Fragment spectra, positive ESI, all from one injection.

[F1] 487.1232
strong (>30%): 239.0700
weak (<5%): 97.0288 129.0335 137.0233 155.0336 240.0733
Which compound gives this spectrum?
The ion is C24H23O11+. Collision energy 27.5.
Peak formulas, by exact mass: 239.0700 = C15H11O3+

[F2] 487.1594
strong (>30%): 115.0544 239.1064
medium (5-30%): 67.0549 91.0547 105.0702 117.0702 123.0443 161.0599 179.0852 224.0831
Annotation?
Best ion formula, uncertain: C25H27O10+. Collision energy 27.5.
Peak formulas, by exact mass: 67.0549 = C5H7+; 91.0547 = C7H7+; 105.0702 = C8H9+; 115.0544 = C9H7+; 117.0702 = C9H9+; 123.0443 = C7H7O2+; 161.0599 = C10H9O2+; 179.0852 = C14H11+; 239.1064 = C16H15O2+

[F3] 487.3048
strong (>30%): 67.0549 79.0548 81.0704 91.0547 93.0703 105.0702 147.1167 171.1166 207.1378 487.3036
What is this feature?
The ion is C29H43O6+. Collision energy 27.5.
Peak formulas, by exact mass: 67.0549 = C5H7+; 79.0548 = C6H7+; 81.0704 = C6H9+; 91.0547 = C7H7+; 93.0703 = C7H9+; 105.0702 = C8H9+; 147.1167 = C11H15+; 171.1166 = C13H15+; 207.1378 = C13H19O2+; 487.3036 = C29H43O6+ (precursor)

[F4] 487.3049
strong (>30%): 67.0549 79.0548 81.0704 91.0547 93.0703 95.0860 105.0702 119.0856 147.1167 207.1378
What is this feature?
The ion is C29H43O6+. Collision energy 27.5.
Peak formulas, by exact mass: 67.0549 = C5H7+; 79.0548 = C6H7+; 81.0704 = C6H9+; 91.0547 = C7H7+; 93.0703 = C7H9+; 95.0860 = C7H11+; 105.0702 = C8H9+; 119.0856 = C9H11+; 147.1167 = C11H15+; 207.1378 = C13H19O2+

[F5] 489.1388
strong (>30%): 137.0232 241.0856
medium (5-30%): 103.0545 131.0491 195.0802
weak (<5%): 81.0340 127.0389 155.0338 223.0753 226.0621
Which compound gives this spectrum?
The ion is C24H25O11+. Class: Flavonoids. Collision energy 27.5.
Peak formulas, by exact mass: 103.0545 = C8H7+; 131.0491 = C9H7O+; 137.0232 = C7H5O3+; 155.0338 = C7H7O4+; 195.0802 = C14H11O+; 241.0856 = C15H13O3+
